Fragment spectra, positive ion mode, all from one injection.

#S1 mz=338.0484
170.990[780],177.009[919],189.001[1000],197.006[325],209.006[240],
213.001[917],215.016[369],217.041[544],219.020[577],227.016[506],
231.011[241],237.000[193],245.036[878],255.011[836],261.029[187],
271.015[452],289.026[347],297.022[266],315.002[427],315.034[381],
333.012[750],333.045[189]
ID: Unknown. Collision energy 27.5.

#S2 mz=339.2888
55.055[431] C4H7+,57.034[215] C3H5O+,57.071[180] C4H9+,67.055[298] C5H7+,69.071[578] C5H9+,
69.937[51],71.086[91] C5H11+,79.055[126] C6H7+,81.070[323] C6H9+,83.086[360] C6H11+,
93.070[157] C7H9+,95.086[311] C7H11+,97.065[61] C6H9O+,97.102[210] C7H13+,107.086[111] C8H11+,
109.101[139] C8H13+,111.117[59] C8H15+,121.101[170] C9H13+,135.117[141] C10H15+,149.132[53] C11H17+ loss of C10H22O3,
265.253[48] C18H33O+ loss of C3H6O2,339.289[1000] precursor
ID: C21H39O3+; most likely C21H40O4 as [M+H-H2O]+. No structure assigned. Collision energy 27.5.

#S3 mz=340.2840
55.055[179] C4H7+,57.071[47] C4H9+,60.045[346] C2H6NO+,67.055[113] C5H7+,69.071[222] C5H9+,
81.070[160] C6H9+,83.086[164] C6H11+,91.054[45] C7H7+,93.070[49] C7H9+,95.086[157] C7H11+,
97.102[99] C7H13+,109.101[81] C8H13+,119.086[41] C9H11+,133.101[40] C10H13+,142.159[121] C9H20N+ loss of C11H18O3,
154.122[52] C9H16NO+ loss of C11H22O2,172.133[44] C9H18NO2+ loss of C11H20O,263.237[64] C18H31O+ loss of C2H7NO2,280.263[126] C18H34NO+ loss of C2H4O2,298.274[152] C18H36NO2+ loss of C2H2O,
322.274[40] C20H36NO2+ loss of H2O,340.284[1000] precursor
ID: Ion formula C20H38NO3+; adduct and structure open. Collision energy 27.5.

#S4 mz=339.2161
55.055[614] C4H7+,57.034[266] C3H5O+,67.055[680] C5H7+,79.055[612] C6H7+,81.070[447] C6H9+,
83.086[288] C6H11+,91.055[324] C7H7+,93.070[407] C7H9+,95.050[334] C6H7O+,95.086[263] C7H11+,
97.102[518] C7H13+,107.086[401] C8H11+,121.065[275] C8H9O+,125.096[515] C8H13O+,135.080[314] C9H11O+,
159.080[1000] C11H11O+ loss of C8H20O4,203.127[311] C10H19O4+ loss of C9H12O,253.158[263] C18H21O+ loss of CH10O4,271.169[304],289.180[871] C18H25O3+ loss of CH6O2,
321.206[463] C19H29O4+ loss of H2O,339.216[293] precursor
ID: Ion formula C19H31O5+; adduct and structure open. Collision energy 27.5.

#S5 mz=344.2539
58.066[37],71.086[112] C5H11+,72.081[44] C4H10N+,84.081[27],99.081[212] C6H11O+,
112.112[25],128.107[24],142.122[43] C8H16NO+,149.060[68] C9H9O2+ loss of C8H25N3O2,154.086[23],
154.122[24],156.138[1000] C9H18NO+ loss of C8H16N2O3,172.097[34],172.133[34],205.122[34],
230.223[21],327.228[22],344.254[655] precursor
ID: C17H34N3O4+; most likely C17H33N3O4 as [M+H]+. No structure assigned. Collision energy 27.5.
Structure candidates for C17H33N3O4 [M+H]+, most likely first: 0.13 CCCCCC(=O)NCCCNCCCCNC(=O)CCC(=O)O (in silico); 0.87 none of these

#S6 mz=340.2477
55.055[122] C4H7+,57.034[95] C3H5O+,67.055[454] C5H7+,69.070[102] C5H9+,79.055[210] C6H7+,
81.070[626] C6H9+,83.050[154] C5H7O+,91.055[330] C7H7+,93.070[303] C7H9+,95.050[83] C6H7O+,
95.086[102] C7H11+,105.070[447] C8H9+,107.086[414] C8H11+,109.101[493] C8H13+,123.117[146] C9H15+,
133.101[1000] C10H13+,149.096[90] C10H13O+ loss of C9H21NO3,151.112[920] C10H15O+ loss of C9H19NO3,177.091[99] C11H13O2+ loss of C8H21NO2,183.138[254] C11H19O2+ loss of C8H15NO2,
273.184[84],305.210[85]
ID: C19H34NO4+; most likely C19H30O4 as [M+NH4]+. No structure assigned. Collision energy 27.5.

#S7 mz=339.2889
55.055[358] C4H7+,57.034[222] C3H5O+,57.071[138] C4H9+,67.055[264] C5H7+,69.071[487] C5H9+,
71.086[96] C5H11+,79.055[118] C6H7+,81.070[267] C6H9+,83.086[309] C6H11+,93.070[146] C7H9+,
95.086[276] C7H11+,97.065[60] C6H9O+,97.102[176] C7H13+,107.086[100] C8H11+,109.102[98] C8H13+,
111.080[48] C7H11O+,111.117[38] C8H15+,121.101[164] C9H13+,135.117[120] C10H15+,149.133[47] C11H17+ loss of C10H22O3,
265.253[45] C18H33O+ loss of C3H6O2,339.289[1000] precursor
ID: C21H39O3+; most likely C21H40O4 as [M+H-H2O]+. No structure assigned. Collision energy 27.5.

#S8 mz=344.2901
57.071[103] C4H9+,69.071[126] C5H9+,70.044[29],72.081[57] C4H10N+,85.065[107] C5H9O+,
86.097[48] C5H12N+,97.065[35] C6H9O+,101.006[36],112.112[35] C7H14N+,114.091[28] C6H12NO+,
115.075[52] C6H11O2+,126.091[67] C7H12NO+,132.011[39],142.122[612] C8H16NO+,154.122[100] C9H16NO+ loss of C9H22N2O2,
156.138[36] C9H18NO+ loss of C9H20N2O2,167.070[84] C9H11O3+ loss of C9H27N3,172.133[376] C9H18NO2+ loss of C9H20N2O,198.058[38],230.222[31] C12H28N3O+ loss of C6H10O2,
326.280[36] C18H36N3O2+ loss of H2O,344.290[1000] precursor
ID: C18H38N3O3+; most likely C18H37N3O3 as [M+H]+. No structure assigned. Collision energy 27.5.

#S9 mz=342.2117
55.055[112] C4H7+,57.071[173] C4H9+,69.034[47] C4H5O+,70.066[250],72.081[35],
81.034[30],83.086[58] C6H11+,85.029[168] C4H5O2+,86.060[29],86.097[51],
89.060[406] C4H9O2+,97.029[47] C5H5O2+,101.096[181] C6H13O+,107.070[444] C4H11O3+,121.029[27],
127.039[42] C6H7O3+,156.138[41] C9H18NO+ loss of C5H14O7,163.133[1000] C8H19O3+ loss of C6H13NO5,172.043[29],283.060[66],
297.075[176],325.070[48]
ID: Ion formula C14H32NO8+; adduct and structure open. Collision energy 27.5.

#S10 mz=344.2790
55.055[976] C4H7+,67.055[819] C5H7+,69.070[477] C5H9+,71.086[552] C5H11+,79.055[618] C6H7+,
81.070[893] C6H9+,83.086[555] C6H11+,88.076[255],91.055[408] C7H7+,93.070[620] C7H9+,
95.086[553] C7H11+,97.102[1000] C7H13+,99.081[489] C6H11O+,105.070[264] C8H9+,107.086[534] C8H11+,
119.085[286] C9H11+,121.101[242] C9H13+,125.096[794] C8H13O+,139.112[434] C9H15O+,147.117[253] C11H15+ loss of C8H23NO4,
203.128[772] C10H19O4+ loss of C9H19N,277.217[777] C18H29O2+ loss of CH9NO2
ID: Ion formula C19H38NO4+; adduct and structure open. Collision energy 27.5.

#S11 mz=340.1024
69.034[26],85.029[54] C4H5O2+,132.044[50] C8H6NO+,178.050[1000] C9H8NO3+ loss of C6H10O5,179.053[25]
ID: Ion formula C15H18NO8+; adduct and structure open. Collision energy 27.5.

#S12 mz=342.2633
57.071[627] C4H9+,67.055[623] C5H7+,69.070[241] C5H9+,71.086[566] C5H11+,79.055[359] C6H7+,
81.070[447] C6H9+,91.054[232] C7H7+,93.070[364] C7H9+,95.086[430] C7H11+,99.081[487] C6H11O+,
105.070[403] C8H9+,107.086[478] C8H11+,109.101[381] C8H13+,121.101[228] C9H13+,133.101[584] C10H13+,
135.117[482] C10H15+,151.111[522] C10H15O+ loss of C9H21NO3,156.138[1000] C9H18NO+ loss of C10H18O3,174.185[324] C10H24NO+ loss of C9H12O3,275.199[298],
283.264[342] C18H35O2+ loss of CHNO2,293.210[215]
ID: Ion formula C19H36NO4+; adduct and structure open. Collision energy 27.5.

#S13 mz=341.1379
122.036[103] C7H6O2+•,137.060[1000] C8H9O2+,156.057[105] C11H8O+•,175.075[98] C11H11O2+ loss of C9H10O3,187.075[310] C12H11O2+ loss of C8H10O3,
189.091[96] C12H13O2+ loss of C8H8O3,203.085[133] C16H11+ loss of C4H10O5,217.086[354] C13H13O3+ loss of C7H8O2,221.096[100] C16H13O+ loss of C4H8O4,231.080[139] C17H11O+ loss of C3H10O4,
234.068[112] C16H10O2+•,248.083[155] C17H12O2+•,249.091[192] C17H13O2+ loss of C3H8O3,263.107[135] C18H15O2+ loss of C2H6O3,277.085[132],
279.101[96] C18H15O3+ loss of C2H6O2,281.116[117],291.101[226] C19H15O3+ loss of CH6O2,309.112[278] C19H17O4+ loss of CH4O,311.127[124] C19H19O4+ loss of CH2O,
323.127[236] C20H19O4+ loss of H2O,341.138[329] precursor
ID: Ion formula C20H21O5+; adduct and structure open. Collision energy 27.5.

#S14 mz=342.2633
55.055[529] C4H7+,67.055[470] C5H7+,69.071[1000] C5H9+,70.023[246],79.055[556] C6H7+,
81.070[524] C6H9+,83.086[238] C6H11+,91.054[331] C7H7+,93.070[486] C7H9+,95.086[291] C7H11+,
97.102[600] C7H13+,105.070[327] C8H9+,107.086[748] C8H11+,119.086[225] C9H11+,121.101[168] C9H13+,
125.096[594] C8H13O+,131.086[163] C10H11+,133.101[260] C10H13+,135.080[171] C9H11O+,147.117[224] C11H15+ loss of C8H21NO4,
203.128[522] C10H19O4+ loss of C9H17N,275.200[575] C18H27O2+ loss of CH9NO2
ID: C19H36NO4+; most likely C19H32O4 as [M+NH4]+. No structure assigned. Collision energy 27.5.

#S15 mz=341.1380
122.036[93],137.060[1000] C8H9O2+,161.059[94] C10H9O2+ loss of C10H12O3,175.075[397] C11H11O2+ loss of C9H10O3,187.075[122] C12H11O2+ loss of C8H10O3,
191.085[83] C15H11+ loss of C5H10O5,199.075[88] C13H11O2+ loss of C7H10O3,202.078[56],203.084[73],219.081[112] C16H11O+ loss of C4H10O4,
231.080[100] C17H11O+ loss of C3H10O4,247.075[48] C17H11O2+ loss of C3H10O3,248.084[58],251.107[130] C17H15O2+ loss of C3H6O3,263.107[63] C18H15O2+ loss of C2H6O3,
271.096[61] C16H15O4+ loss of C4H6O,279.101[88] C18H15O3+ loss of C2H6O2,291.101[132],292.108[58],311.129[90] C19H19O4+ loss of CH2O,
323.129[84],341.138[71] precursor
ID: Ion formula C20H21O5+; adduct and structure open. Collision energy 27.5.

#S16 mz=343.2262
55.055[502] C4H7+,67.055[716] C5H7+,69.071[256] C5H9+,79.055[433] C6H7+,81.070[485] C6H9+,
83.086[238] C6H11+,91.054[445] C7H7+,93.070[984] C7H9+,95.049[993] C6H7O+,95.086[704] C7H11+,
105.070[1000] C8H9+,107.086[718] C8H11+,109.065[274] C7H9O+,109.101[229] C8H13+,119.086[377] C9H11+,
121.101[362] C9H13+,123.080[315] C8H11O+,133.101[276] C10H13+,145.101[564] C11H13+ loss of C11H18O3,163.111[301] C11H15O+ loss of C11H16O2,
165.127[286] C11H17O+ loss of C11H14O2,275.201[413] C18H27O2+ loss of C4H4O
ID: Ion formula C22H31O3+; adduct and structure open. Collision energy 27.5.

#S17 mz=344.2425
55.055[162] C4H7+,57.034[126] C3H5O+,67.055[366] C5H7+,69.071[412] C5H9+,71.050[174] C4H7O+,
79.055[369] C6H7+,81.034[103] C5H5O+,81.070[400] C6H9+,83.050[108] C5H7O+,91.055[256] C7H7+,
93.070[247] C7H9+,95.050[256] C6H7O+,95.086[238] C7H11+,97.065[1000] C6H9O+,105.070[251] C8H9+,
107.085[164] C8H11+,109.065[120] C7H9O+,115.075[308] C6H11O2+,117.070[219] C9H9+,119.085[203] C9H11+,
131.086[142] C10H11+,133.101[155] C10H13+
ID: C18H34NO5+; most likely C18H30O5 as [M+NH4]+. No structure assigned. Collision energy 27.5.

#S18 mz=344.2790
55.055[409] C4H7+,67.055[830] C5H7+,69.070[420] C5H9+,70.003[360],70.007[703],
79.055[584] C6H7+,81.070[1000] C6H9+,83.050[314] C5H7O+,83.086[462] C6H11+,91.055[477] C7H7+,
93.070[807] C7H9+,95.086[683] C7H11+,99.081[290] C6H11O+,105.070[455] C8H9+,107.085[432] C8H11+,
121.101[316] C9H13+,133.101[350] C10H13+,135.116[284],139.112[460] C9H15O+,149.132[287] C11H17+ loss of C8H21NO4,
163.112[271] C11H15O+ loss of C8H23NO3,277.217[504] C18H29O2+ loss of CH9NO2
ID: Ion formula C19H38NO4+; adduct and structure open. Collision energy 27.5.

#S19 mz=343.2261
55.055[231] C4H7+,67.055[319] C5H7+,71.050[268] C4H7O+,79.055[317] C6H7+,81.070[360] C6H9+,
91.055[399] C7H7+,93.070[836] C7H9+,95.049[750] C6H7O+,95.086[1000] C7H11+,105.070[915] C8H9+,
107.086[589] C8H11+,117.070[300] C9H9+,119.086[337] C9H11+,123.080[337] C8H11O+,133.101[225] C10H13+,
135.080[343] C9H11O+,145.101[938] C11H13+ loss of C11H18O3,151.075[514] C9H11O2+ loss of C13H20O,163.112[713] C11H15O+ loss of C11H16O2,165.091[241] C10H13O2+ loss of C12H18O,
221.153[319] C14H21O2+ loss of C8H10O,343.226[954] precursor
ID: Ion formula C22H31O3+; adduct and structure open. Collision energy 27.5.

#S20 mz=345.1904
69.034[90] C4H5O+,69.070[124] C5H9+,81.070[220] C6H9+,83.050[40] C5H7O+,85.029[83] C4H5O2+,
85.065[56] C5H9O+,86.097[81],95.086[60] C7H11+,99.081[153] C6H11O+,109.065[60] C7H9O+,
121.101[108] C9H13+,123.117[56] C9H15+,125.096[94] C8H13O+,139.112[100] C9H15O+,149.059[81] C9H9O2+ loss of C8H20O5,
150.063[82],156.138[109],157.142[99],165.127[46] C11H17O+ loss of C6H12O6,183.138[1000] C11H19O2+ loss of C6H10O5,
187.144[61],206.126[66]
ID: C17H29O7+; most likely C17H28O7 as [M+H]+. No structure assigned. Collision energy 27.5.

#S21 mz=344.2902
57.071[64] C4H9+,58.066[29] C3H8N+,69.071[145] C5H9+,72.081[69] C4H10N+,73.065[23],
84.081[25],85.065[90] C5H9O+,97.065[41] C6H9O+,112.112[36] C7H14N+,114.091[40] C6H12NO+,
115.075[56] C6H11O2+,126.091[61] C7H12NO+,142.123[711] C8H16NO+,154.123[88] C9H16NO+ loss of C9H22N2O2,156.138[55] C9H18NO+ loss of C9H20N2O2,
168.138[24],172.133[337] C9H18NO2+ loss of C9H20N2O,186.149[46] C10H20NO2+ loss of C8H18N2O,213.196[23],230.223[34] C12H28N3O+ loss of C6H10O2,
326.280[33] C18H36N3O2+ loss of H2O,344.290[1000] precursor
ID: C18H38N3O3+; most likely C18H37N3O3 as [M+H]+. No structure assigned. Collision energy 27.5.

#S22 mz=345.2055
55.019[110] C3H3O+,55.055[519] C4H7+,57.034[128] C3H5O+,67.055[373] C5H7+,79.055[398] C6H7+,
81.070[304] C6H9+,83.086[131] C6H11+,91.055[216] C7H7+,93.070[120] C7H9+,97.102[320] C7H13+,
107.086[250] C8H11+,115.054[206] C9H7+,117.070[870] C9H9+,119.086[211] C9H11+,125.096[262] C8H13O+,
135.080[118] C9H11O+,143.085[164] C11H11+,145.065[1000] C10H9O+,157.101[154] C12H13+ loss of C9H16O4,189.112[203] C9H17O4+ loss of C12H12,
271.169[932] C18H23O2+ loss of C3H6O2,345.205[126] precursor
ID: Ion formula C21H29O4+; adduct and structure open. Collision energy 27.5.

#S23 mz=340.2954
55.019[91] C3H3O+,58.066[26],69.070[22],71.086[89] C5H11+,72.081[58] C4H10N+,
84.081[26],97.065[427] C6H9O+,98.068[15],99.081[150] C6H11O+,112.112[27],
126.091[36] C7H12NO+,128.107[18],137.059[18],154.122[555] C9H16NO+ loss of C10H22N2O,155.126[18],
156.138[716] C9H18NO+ loss of C10H20N2O,157.142[27],168.138[79] C10H18NO+ loss of C9H20N2O,170.154[37] C10H20NO+ loss of C9H18N2O,322.283[18],
323.268[27],340.295[1000] precursor
ID: C19H38N3O2+; most likely C19H37N3O2 as [M+H]+. No structure assigned. Collision energy 27.5.

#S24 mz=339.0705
65.039[35],69.034[63] C4H5O+,85.029[211] C4H5O2+,95.050[25],97.029[290] C5H5O2+,
111.044[35],121.028[1000] C7H5O2+,139.039[39],145.028[24],177.054[53] C10H9O3+ loss of C5H6O6,
183.029[55] C8H7O5+ loss of C7H8O4,201.039[21],339.071[137] precursor
ID: Best formula C15H14O9 as [M+H]+; not identified further. Collision energy 27.5.

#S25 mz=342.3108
58.066[29],71.086[122] C5H11+,72.081[53] C4H10N+,84.081[20],99.081[240] C6H11O+,
112.112[23],128.107[28],156.138[1000] C9H18NO+ loss of C10H22N2O,170.154[80] C10H20NO+ loss of C9H20N2O,227.212[22],
342.311[932] precursor
ID: C19H40N3O2+; most likely C19H39N3O2 as [M+H]+. No structure assigned. Collision energy 27.5.

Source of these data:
Species named by the depositors: Bombax ceiba
MS platform: Q Exactive
Study: Reference metabolome of Bombax ceiba, several tissues, redundant spectra removed
